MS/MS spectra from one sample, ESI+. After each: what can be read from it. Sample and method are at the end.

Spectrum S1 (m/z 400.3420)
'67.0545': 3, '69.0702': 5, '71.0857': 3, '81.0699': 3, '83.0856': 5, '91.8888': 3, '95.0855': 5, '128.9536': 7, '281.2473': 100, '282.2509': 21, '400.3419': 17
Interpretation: The ion is C23H46NO4+. Retention time: 5.0 min.
Peak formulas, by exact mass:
- 69.0702: C5H9+
- 83.0856: C6H11+
- 95.0855: C7H11+
- 281.2473: C18H33O2+ (C5H13NO2 lost)
- 400.3419: C23H46NO4+ (precursor)
Structure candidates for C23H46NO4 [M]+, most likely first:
- 2-[(3S)-3-acetyloxyhexadecanoyl]oxyethyl-trimethylazanium, CCCCCCCCCCCCCC(CC(=O)OCC[N+](C)(C)C)OC(C)=O (18%)
- other (82%)

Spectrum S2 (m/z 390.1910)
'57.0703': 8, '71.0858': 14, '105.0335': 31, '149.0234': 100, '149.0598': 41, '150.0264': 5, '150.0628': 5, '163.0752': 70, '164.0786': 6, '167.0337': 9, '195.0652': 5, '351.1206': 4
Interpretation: C21H28NO6+; most likely C21H24O6 as [M+NH4]+. No structure assigned. Likely class: Benzene and substituted derivatives. Retention time: 5.3 min.
Peak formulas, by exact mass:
- 57.0703: C4H9+
- 71.0858: C5H11+
- 105.0335: C7H5O+
- 149.0234: C8H5O3+
- 149.0598: C9H9O2+
- 163.0752: C10H11O2+
- 167.0337: C8H7O4+
- 195.0652: C10H11O4+ (C11H17NO2 lost)

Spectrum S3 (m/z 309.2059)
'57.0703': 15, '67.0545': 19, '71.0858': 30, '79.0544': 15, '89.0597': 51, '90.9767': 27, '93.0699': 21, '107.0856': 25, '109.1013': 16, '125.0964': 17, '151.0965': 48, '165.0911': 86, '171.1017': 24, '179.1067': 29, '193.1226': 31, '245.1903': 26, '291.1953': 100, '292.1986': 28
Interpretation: Best ion formula, uncertain: C18H29O4+. Retention time: 5.4 min.
Peak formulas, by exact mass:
- 57.0703: C4H9+
- 67.0545: C5H7+
- 71.0858: C5H11+
- 79.0544: C6H7+
- 93.0699: C7H9+
- 107.0856: C8H11+
- 109.1013: C8H13+
- 125.0964: C8H13O+ (C10H16O3 lost)
- 151.0965: C6H15O4+ (C12H14 lost)
- 165.0911: C10H13O2+ (C8H16O2 lost)
- 171.1017: C9H15O3+ (C9H14O lost)
- 179.1067: C11H15O2+ (C7H14O2 lost)
- 193.1226: C12H17O2+ (C6H12O2 lost)
- 245.1903: C17H25O+ (CH2O2 + H2O lost)
- 291.1953: C18H27O3+ (H2O lost)

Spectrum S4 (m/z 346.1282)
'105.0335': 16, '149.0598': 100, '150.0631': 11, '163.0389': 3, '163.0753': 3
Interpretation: The ion is C18H20NO6+. Likely class: Benzene and substituted derivatives. Retention time: 5.1 min.
Peak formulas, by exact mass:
- 105.0335: C7H5O+
- 149.0598: C9H9O2+ (C9H11NO4 lost)

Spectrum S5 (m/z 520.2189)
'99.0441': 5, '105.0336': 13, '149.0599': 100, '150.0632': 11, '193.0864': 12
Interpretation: C26H34NO10+; most likely C26H30O10 as [M+NH4]+. No structure assigned. Likely class: Benzene and substituted derivatives. Retention time: 5.1 min.
Peak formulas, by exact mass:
- 99.0441: C5H7O2+
- 105.0336: C7H5O+
- 149.0599: C9H9O2+
- 193.0864: C11H13O3+
Structure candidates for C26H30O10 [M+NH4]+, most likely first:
- O=C(CCC(=O)OCCOCCOC(=O)c1ccccc1)OCCOCCOC(=O)c1ccccc1 (in silico) (23%)
- other (77%)

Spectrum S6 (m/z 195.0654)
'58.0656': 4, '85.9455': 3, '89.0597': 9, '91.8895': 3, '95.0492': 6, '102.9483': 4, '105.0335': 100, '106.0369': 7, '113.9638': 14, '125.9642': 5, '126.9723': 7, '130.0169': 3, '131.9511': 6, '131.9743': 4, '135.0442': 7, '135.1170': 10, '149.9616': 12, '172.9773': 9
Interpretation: C10H11O4+; most likely C10H10O4 as [M+H]+. No structure assigned. Retention time: 5.2 min.
Peak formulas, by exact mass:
- 95.0492: C6H7O+ (C4H4O3 lost)
- 105.0335: C7H5O+ (C3H6O3 lost)
- 135.0442: C8H7O2+ (C2H4O2 lost)

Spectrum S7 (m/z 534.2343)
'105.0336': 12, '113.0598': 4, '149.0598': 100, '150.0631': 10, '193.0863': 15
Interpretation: C27H36NO10+; most likely C27H32O10 as [M+NH4]+. No structure assigned. Likely class: Benzene and substituted derivatives. Retention time: 5.3 min.
Peak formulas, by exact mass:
- 105.0336: C7H5O+
- 113.0598: C6H9O2+
- 149.0598: C9H9O2+
- 193.0863: C11H13O3+
Structure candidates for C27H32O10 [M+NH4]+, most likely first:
- O=C(CCCC(=O)OCCOCCOC(=O)c1ccccc1)OCCOCCOC(=O)c1ccccc1 (in silico) (20%)
- other (80%)

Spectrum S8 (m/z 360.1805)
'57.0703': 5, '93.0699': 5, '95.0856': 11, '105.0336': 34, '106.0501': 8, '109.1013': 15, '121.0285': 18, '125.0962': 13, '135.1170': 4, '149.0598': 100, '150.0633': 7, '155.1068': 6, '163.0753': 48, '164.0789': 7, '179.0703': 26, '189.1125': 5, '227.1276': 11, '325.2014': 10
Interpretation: The ion is C20H26NO5+. Retention time: 5.0 min.
Peak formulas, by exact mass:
- 57.0703: C4H9+
- 93.0699: C7H9+
- 95.0856: C7H11+
- 105.0336: C7H5O+
- 109.1013: C8H13+
- 121.0285: C7H5O2+
- 125.0962: C8H13O+
- 135.1170: C10H15+
- 149.0598: C9H9O2+
- 155.1068: C9H15O2+
- 163.0753: C10H11O2+ (C10H15NO3 lost)
- 179.0703: C10H11O3+ (C10H15NO2 lost)
- 189.1125: C9H17O4+ (C11H9NO lost)
- 227.1276: C12H19O4+ (C8H7NO lost)
Structure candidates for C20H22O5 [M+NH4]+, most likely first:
- Di(propylene glycol) dibenzoate, CC(COCC(C)OC(=O)c1ccccc1)OC(=O)c1ccccc1 (11%)
- other (89%)

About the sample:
Species: Homo sapiens
Instrument: Q Exactive
Study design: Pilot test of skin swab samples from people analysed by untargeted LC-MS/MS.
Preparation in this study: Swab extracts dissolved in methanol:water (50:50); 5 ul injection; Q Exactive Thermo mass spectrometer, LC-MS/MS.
Extract: methanol:water (50:50)
Material: skin swab
Method: Q Exactive, LC-MS/MS
Study: CMI Loreal pilot swab samples test
